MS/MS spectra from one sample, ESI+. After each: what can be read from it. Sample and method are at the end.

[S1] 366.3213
{"peaks": [[85.1011, 14, "C6H13+"], [89.0597, 100], [107.0704, 6, "C4H11O3+"], [133.0859, 39], [151.0965, 5, "C6H15O4+"], [177.1125, 9], [195.1227, 43, "C8H19O5+"], [349.2948, 28, "C19H41O5+ loss of NH3"]]}
Assignment: Likely formula C19H40O5 ([M+NH4]+, ion C19H44NO5+). Likely class: Organooxygen compounds. Confidence 0.99. RT = 718 s.
Ranked candidates for C19H40O5 [M+NH4]+: 2-[2-[2-(2-undecoxyethoxy)ethoxy]ethoxy]ethanol, CCCCCCCCCCCOCCOCCOCCOCCO (0.49); none of these (0.51)

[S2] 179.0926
{"peaks": [[81.0449, 6, "C4H5N2+ loss of C4H6N2O"], [95.0604, 23, "C5H7N2+ loss of C3H4N2O"], [96.0556, 6, "C4H6N3+ loss of C4H5NO"], [97.0396, 5, "C4H5N2O+ loss of C4H6N2"], [110.0713, 4, "C5H8N3+ loss of C3H3NO"], [120.0556, 6, "C6H6N3+ loss of C2H5NO"], [137.0822, 100, "C6H9N4+ loss of C2H2O"], [138.0663, 7, "C6H8N3O+ loss of C2H3N"], [161.0824, 5, "C8H9N4+ loss of H2O"], [179.0929, 23, "precursor"]]}
Assignment: The ion is C8H11N4O+. Confidence 0.99. RT = 702 s

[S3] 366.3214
{"peaks": [[85.1013, 17, "C6H13+"], [89.0597, 100], [107.0705, 7, "C4H11O3+"], [133.0859, 42], [151.0960, 7, "C6H15O4+"], [177.1121, 10], [195.1227, 50, "C8H19O5+"], [349.2947, 31, "C19H41O5+ loss of NH3"]]}
Assignment: Likely formula C19H40O5 ([M+NH4]+, ion C19H44NO5+). Likely class: Organooxygen compounds. Confidence 0.99. RT = 706 s.
Ranked candidates for C19H40O5 [M+NH4]+: 2-[2-[2-(2-undecoxyethoxy)ethoxy]ethoxy]ethanol, CCCCCCCCCCCOCCOCCOCCOCCO (0.49); none of these (0.51)

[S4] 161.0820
{"peaks": [[79.0293, 16, "C4H3N2+ loss of C4H6N2"], [93.0447, 17, "C5H5N2+ loss of C3H4N2"], [120.0556, 100, "C6H6N3+ loss of C2H3N"], [121.0635, 39, "C6H7N3+•"], [134.0716, 7, "C7H8N3+ loss of HCN"], [138.0662, 20], [161.0823, 64, "precursor"]]}
Assignment: The ion is C8H9N4+. Confidence 1.00. RT = 721 s

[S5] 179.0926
{"peaks": [[81.0447, 5, "C4H5N2+ loss of C4H6N2O"], [95.0603, 25, "C5H7N2+ loss of C3H4N2O"], [96.0556, 5, "C4H6N3+ loss of C4H5NO"], [97.0396, 5, "C4H5N2O+ loss of C4H6N2"], [110.0712, 5, "C5H8N3+ loss of C3H3NO"], [120.0554, 5, "C6H6N3+ loss of C2H5NO"], [136.0868, 4, "C7H10N3+ loss of HNCO"], [137.0821, 100, "C6H9N4+ loss of C2H2O"], [138.0662, 7, "C6H8N3O+ loss of C2H3N"], [138.1021, 7], [161.0821, 5, "C8H9N4+ loss of H2O"], [162.1023, 5], [179.0930, 27, "precursor"]]}
Assignment: The ion is C8H11N4O+. Confidence 1.00. RT = 731 s

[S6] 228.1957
{"peaks": [[81.0700, 38, "C6H9+"], [83.0856, 40, "C6H11+"], [93.0700, 10, "C7H9+"], [95.0855, 100, "C7H11+"], [97.1012, 27, "C7H13+"], [107.0856, 8, "C8H11+"], [109.1012, 65, "C8H13+"], [119.0857, 18, "C9H11+"], [119.9753, 9], [123.1171, 8], [133.1012, 21], [147.1169, 12, "C11H15+ loss of C2H11NO2"], [151.1481, 11, "C11H19+ loss of C2H7NO2"], [163.9648, 14], [175.1482, 62, "C13H19+ loss of 2 H2O + NH3"], [193.1586, 27, "C13H21O+ loss of H2O + NH3"], [211.1689, 8, "C13H23O2+ loss of NH3"], [228.1966, 10, "precursor"]]}
Assignment: The ion is C13H26NO2+. Likely class: Fatty Acyls. Confidence 1.00. RT = 700 s

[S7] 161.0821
{"peaks": [[79.0293, 14, "C4H3N2+ loss of C4H6N2"], [93.0447, 17, "C5H5N2+ loss of C3H4N2"], [120.0557, 100, "C6H6N3+ loss of C2H3N"], [121.0635, 43, "C6H7N3+•"], [134.0715, 8, "C7H8N3+ loss of HCN"], [138.0662, 21], [161.0823, 62, "precursor"]]}
Assignment: The ion is C8H9N4+. Confidence 1.00. RT = 714 s

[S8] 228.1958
{"peaks": [[81.0699, 43, "C6H9+"], [83.0856, 41, "C6H11+"], [90.9767, 10], [93.0699, 14, "C7H9+"], [95.0855, 100, "C7H11+"], [97.1011, 31, "C7H13+"], [109.1012, 66, "C8H13+"], [119.0856, 19, "C9H11+"], [119.9754, 10], [123.1162, 10], [133.1009, 21], [147.1167, 12, "C11H15+ loss of C2H11NO2"], [151.1480, 11, "C11H19+ loss of C2H7NO2"], [163.9649, 12], [175.1482, 66, "C13H19+ loss of 2 H2O + NH3"], [193.1586, 29, "C13H21O+ loss of H2O + NH3"], [211.1694, 10, "C13H23O2+ loss of NH3"], [228.1970, 14, "precursor"]]}
Assignment: The ion is C13H26NO2+. Likely class: Fatty Acyls. Confidence 1.00. RT = 712 s

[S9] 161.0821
{"peaks": [[79.0292, 17, "C4H3N2+ loss of C4H6N2"], [93.0447, 18, "C5H5N2+ loss of C3H4N2"], [120.0556, 100, "C6H6N3+ loss of C2H3N"], [121.0635, 40, "C6H7N3+•"], [134.0714, 8, "C7H8N3+ loss of HCN"], [138.0661, 23], [161.0822, 64, "precursor"]]}
Assignment: The ion is C8H9N4+. Confidence 1.00. RT = 728 s

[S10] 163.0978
{"peaks": [[81.0448, 28, "C4H5N2+ loss of C4H6N2"], [82.0527, 23], [95.0603, 10, "C5H7N2+ loss of C3H4N2"], [97.0760, 10, "C5H9N2+ loss of C3H2N2"], [122.0713, 100, "C6H8N3+ loss of C2H3N"], [123.0790, 21], [136.0869, 42, "C7H10N3+ loss of HCN"], [140.0818, 16], [163.0978, 80, "precursor"]]}
Assignment: The ion is C8H11N4+. Confidence 1.00. RT = 704 s

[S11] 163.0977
{"peaks": [[81.0449, 29, "C4H5N2+ loss of C4H6N2"], [82.0527, 23], [95.0603, 11, "C5H7N2+ loss of C3H4N2"], [97.0760, 11, "C5H9N2+ loss of C3H2N2"], [122.0713, 100, "C6H8N3+ loss of C2H3N"], [123.0790, 20], [136.0869, 41, "C7H10N3+ loss of HCN"], [140.0818, 14], [163.0978, 82, "precursor"]]}
Assignment: The ion is C8H11N4+. Confidence 1.00. RT = 723 s

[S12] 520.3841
{"peaks": [[75.0442, 14, "C3H7O2+"], [81.0701, 7, "C6H9+"], [83.0493, 16, "C5H7O+"], [83.0856, 7, "C6H11+"], [85.0649, 21, "C5H9O+"], [89.0596, 8], [93.0699, 17, "C7H9+"], [95.0491, 17, "C6H7O+"], [95.0855, 100, "C7H11+"], [97.0648, 60, "C6H9O+"], [99.0440, 61, "C5H7O2+"], [99.0805, 10, "C6H11O+"], [101.0597, 16, "C5H9O2+"], [109.1012, 9, "C8H13+"], [111.0804, 45, "C7H11O+"], [113.0596, 26, "C6H9O2+"], [123.0804, 15], [125.0962, 8, "C8H13O+"]]}
Assignment: The ion is C27H54NO8+. This ion alone may not settle the call. Confidence 0.93. RT = 694 s

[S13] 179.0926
{"peaks": [[81.0450, 5, "C4H5N2+ loss of C4H6N2O"], [95.0604, 24, "C5H7N2+ loss of C3H4N2O"], [96.0556, 4, "C4H6N3+ loss of C4H5NO"], [97.0396, 5, "C4H5N2O+ loss of C4H6N2"], [110.0714, 5, "C5H8N3+ loss of C3H3NO"], [120.0556, 5, "C6H6N3+ loss of C2H5NO"], [137.0822, 100, "C6H9N4+ loss of C2H2O"], [138.0662, 7, "C6H8N3O+ loss of C2H3N"], [138.1023, 5], [179.0929, 22, "precursor"]]}
Assignment: The ion is C8H11N4O+. Confidence 0.96. RT = 709 s

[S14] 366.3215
{"peaks": [[83.0856, 4, "C6H11+"], [85.1012, 19, "C6H13+"], [89.0598, 100], [107.0705, 9, "C4H11O3+"], [133.0858, 44], [151.0963, 6, "C6H15O4+"], [177.1124, 12], [195.1227, 54, "C8H19O5+"], [349.2954, 31, "C19H41O5+ loss of NH3"]]}
Assignment: Likely formula C19H40O5 ([M+NH4]+, ion C19H44NO5+). Likely class: Organooxygen compounds. Confidence 0.99. RT = 712 s.
Ranked candidates for C19H40O5 [M+NH4]+: 2-[2-[2-(2-undecoxyethoxy)ethoxy]ethoxy]ethanol, CCCCCCCCCCCOCCOCCOCCOCCO (0.49); none of these (0.51)

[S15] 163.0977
{"peaks": [[81.0448, 28, "C4H5N2+ loss of C4H6N2"], [82.0527, 22], [95.0603, 10, "C5H7N2+ loss of C3H4N2"], [97.0760, 10, "C5H9N2+ loss of C3H2N2"], [122.0712, 100, "C6H8N3+ loss of C2H3N"], [123.0790, 22], [136.0869, 43, "C7H10N3+ loss of HCN"], [140.0818, 16], [163.0977, 87, "precursor"]]}
Assignment: The ion is C8H11N4+. Confidence 1.00. RT = 716 s

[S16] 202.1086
{"peaks": [[79.0293, 11, "C4H3N2+"], [93.0448, 9, "C5H5N2+"], [120.0557, 27, "C6H6N3+ loss of C4H6N2"], [121.0636, 6], [134.0712, 5, "C7H8N3+ loss of C3H4N2"], [161.0823, 100, "C8H9N4+ loss of C2H3N"], [175.0975, 4, "C9H11N4+ loss of HCN"], [179.0928, 17], [202.1089, 32, "precursor"]]}
Assignment: The ion is C10H12N5+. Confidence 0.99. RT = 724 s

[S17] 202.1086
{"peaks": [[79.0292, 10, "C4H3N2+"], [93.0447, 9, "C5H5N2+"], [120.0556, 29, "C6H6N3+ loss of C4H6N2"], [121.0634, 6], [134.0712, 5, "C7H8N3+ loss of C3H4N2"], [161.0822, 100, "C8H9N4+ loss of C2H3N"], [179.0927, 18], [202.1087, 32, "precursor"]]}
Assignment: The ion is C10H12N5+. Confidence 0.99. RT = 708 s

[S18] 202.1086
{"peaks": [[79.0292, 8, "C4H3N2+"], [93.0447, 8, "C5H5N2+"], [120.0556, 25, "C6H6N3+ loss of C4H6N2"], [121.0635, 4], [134.0714, 6, "C7H8N3+ loss of C3H4N2"], [161.0822, 100, "C8H9N4+ loss of C2H3N"], [179.0927, 17], [202.1087, 32, "precursor"]]}
Assignment: The ion is C10H12N5+. Confidence 0.99. RT = 715 s

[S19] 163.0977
{"peaks": [[81.0448, 27, "C4H5N2+ loss of C4H6N2"], [82.0527, 24], [95.0603, 11, "C5H7N2+ loss of C3H4N2"], [97.0760, 12, "C5H9N2+ loss of C3H2N2"], [122.0713, 100, "C6H8N3+ loss of C2H3N"], [123.0790, 22], [136.0869, 43, "C7H10N3+ loss of HCN"], [140.0818, 14], [163.0978, 90, "precursor"]]}
Assignment: The ion is C8H11N4+. Confidence 1.00. RT = 729 s

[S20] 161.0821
{"peaks": [[79.0293, 16, "C4H3N2+ loss of C4H6N2"], [93.0447, 17, "C5H5N2+ loss of C3H4N2"], [120.0556, 100, "C6H6N3+ loss of C2H3N"], [121.0635, 49, "C6H7N3+•"], [134.0714, 9, "C7H8N3+ loss of HCN"], [138.0661, 24], [161.0823, 71, "precursor"]]}
Assignment: The ion is C8H9N4+. Confidence 1.00. RT = 702 s

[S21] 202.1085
{"peaks": [[79.0292, 10, "C4H3N2+"], [93.0448, 9, "C5H5N2+"], [120.0556, 24, "C6H6N3+ loss of C4H6N2"], [121.0637, 5], [134.0711, 5, "C7H8N3+ loss of C3H4N2"], [161.0822, 100, "C8H9N4+ loss of C2H3N"], [179.0927, 16], [202.1086, 31, "precursor"]]}
Assignment: The ion is C10H12N5+. Confidence 0.99. RT = 699 s

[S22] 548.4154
{"peaks": [[81.0700, 35, "C6H9+"], [83.0857, 71, "C6H11+"], [85.0648, 36, "C5H9O+"], [89.0596, 26], [93.0698, 32, "C7H9+"], [95.0855, 63, "C7H11+"], [97.0648, 55, "C6H9O+"], [101.0597, 97, "C5H9O2+"], [107.0704, 24, "C4H11O3+"], [107.0854, 32, "C8H11+"], [109.1012, 35, "C8H13+"], [111.0805, 100, "C7H11O+"], [111.1168, 30, "C8H15+"], [113.0597, 67, "C6H9O2+"], [123.0808, 22], [125.1325, 44, "C9H17+"], [135.1168, 52, "C10H15+"], [153.1273, 90, "C10H17O+"]]}
Assignment: The ion is C29H58NO8+. This ion alone may not settle the call. Confidence 0.91. RT = 703 s

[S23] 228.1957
{"peaks": [[81.0700, 38, "C6H9+"], [83.0856, 37, "C6H11+"], [90.9766, 28], [91.9798, 12], [93.0699, 13, "C7H9+"], [95.0855, 100, "C7H11+"], [97.1011, 27, "C7H13+"], [109.1012, 63, "C8H13+"], [111.0804, 13, "C7H11O+"], [119.0855, 17, "C9H11+"], [133.1011, 21], [147.1173, 13, "C11H15+ loss of C2H11NO2"], [151.1484, 11, "C11H19+ loss of C2H7NO2"], [163.9648, 15], [175.1482, 64, "C13H19+ loss of 2 H2O + NH3"], [187.0981, 15], [193.1588, 27, "C13H21O+ loss of H2O + NH3"], [228.1965, 11, "precursor"]]}
Assignment: The ion is C13H26NO2+. Likely class: Fatty Acyls. Confidence 1.00. RT = 722 s

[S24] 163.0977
{"peaks": [[81.0448, 28, "C4H5N2+ loss of C4H6N2"], [82.0527, 24], [95.0603, 11, "C5H7N2+ loss of C3H4N2"], [97.0760, 12, "C5H9N2+ loss of C3H2N2"], [122.0713, 100, "C6H8N3+ loss of C2H3N"], [123.0790, 21], [136.0869, 41, "C7H10N3+ loss of HCN"], [140.0818, 13], [163.0978, 75, "precursor"]]}
Assignment: The ion is C8H11N4+. Confidence 1.00. RT = 698 s

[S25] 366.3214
{"peaks": [[85.1013, 20, "C6H13+"], [89.0598, 100], [107.0706, 6, "C4H11O3+"], [133.0859, 41], [151.0970, 8, "C6H15O4+"], [177.1122, 9], [195.1227, 46, "C8H19O5+"], [349.2949, 30, "C19H41O5+ loss of NH3"]]}
Assignment: Likely formula C19H40O5 ([M+NH4]+, ion C19H44NO5+). Likely class: Organooxygen compounds. Confidence 0.99. RT = 698 s.
Ranked candidates for C19H40O5 [M+NH4]+: 2-[2-[2-(2-undecoxyethoxy)ethoxy]ethoxy]ethanol, CCCCCCCCCCCOCCOCCOCCOCCO (0.49); none of these (0.51)

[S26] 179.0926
{"peaks": [[81.0449, 5, "C4H5N2+ loss of C4H6N2O"], [95.0604, 23, "C5H7N2+ loss of C3H4N2O"], [96.0556, 5, "C4H6N3+ loss of C4H5NO"], [97.0397, 5, "C4H5N2O+ loss of C4H6N2"], [97.0761, 5, "C5H9N2+ loss of C3H2N2O"], [110.0714, 5, "C5H8N3+ loss of C3H3NO"], [120.0558, 5, "C6H6N3+ loss of C2H5NO"], [137.0822, 100, "C6H9N4+ loss of C2H2O"], [138.0663, 8, "C6H8N3O+ loss of C2H3N"], [138.1023, 7], [161.0831, 4], [179.0932, 21, "precursor"]]}
Assignment: The ion is C8H11N4O+. Confidence 1.00. RT = 725 s

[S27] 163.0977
{"peaks": [[81.0449, 30, "C4H5N2+ loss of C4H6N2"], [82.0527, 24], [95.0604, 9, "C5H7N2+ loss of C3H4N2"], [97.0761, 10, "C5H9N2+ loss of C3H2N2"], [122.0713, 100, "C6H8N3+ loss of C2H3N"], [123.0790, 21], [136.0869, 42, "C7H10N3+ loss of HCN"], [140.0818, 16], [163.0978, 86, "precursor"]]}
Assignment: The ion is C8H11N4+. Confidence 1.00. RT = 710 s

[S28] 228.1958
{"peaks": [[81.0700, 40, "C6H9+"], [83.0856, 38, "C6H11+"], [93.0699, 12, "C7H9+"], [95.0855, 100, "C7H11+"], [97.0648, 8, "C6H9O+"], [97.1011, 28, "C7H13+"], [107.0855, 9, "C8H11+"], [109.1012, 61, "C8H13+"], [111.0805, 10, "C7H11O+"], [119.0855, 18, "C9H11+"], [133.1011, 20], [137.0961, 9], [147.1168, 11, "C11H15+ loss of C2H11NO2"], [151.1481, 10, "C11H19+ loss of C2H7NO2"], [175.1481, 68, "C13H19+ loss of 2 H2O + NH3"], [193.1586, 28, "C13H21O+ loss of H2O + NH3"], [211.1693, 8, "C13H23O2+ loss of NH3"], [228.1962, 13, "precursor"]]}
Assignment: The ion is C13H26NO2+. Likely class: Fatty Acyls. Confidence 1.00. RT = 694 s

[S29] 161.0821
{"peaks": [[79.0292, 14, "C4H3N2+ loss of C4H6N2"], [93.0447, 17, "C5H5N2+ loss of C3H4N2"], [120.0556, 100, "C6H6N3+ loss of C2H3N"], [121.0635, 47, "C6H7N3+•"], [134.0713, 8, "C7H8N3+ loss of HCN"], [138.0662, 19], [161.0823, 66, "precursor"]]}
Assignment: The ion is C8H9N4+. Confidence 1.00. RT = 708 s

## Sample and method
Source given for the study: environmental samples
MS platform: Q Exactive
Study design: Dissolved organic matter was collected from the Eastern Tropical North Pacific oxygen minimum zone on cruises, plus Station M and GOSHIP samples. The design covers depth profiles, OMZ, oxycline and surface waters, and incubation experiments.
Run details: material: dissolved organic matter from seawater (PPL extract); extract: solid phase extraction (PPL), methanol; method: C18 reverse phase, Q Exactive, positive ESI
Data set: Lab ETNP 2017 and 2018
Tags: DOM, marine metabolomes
MassIVE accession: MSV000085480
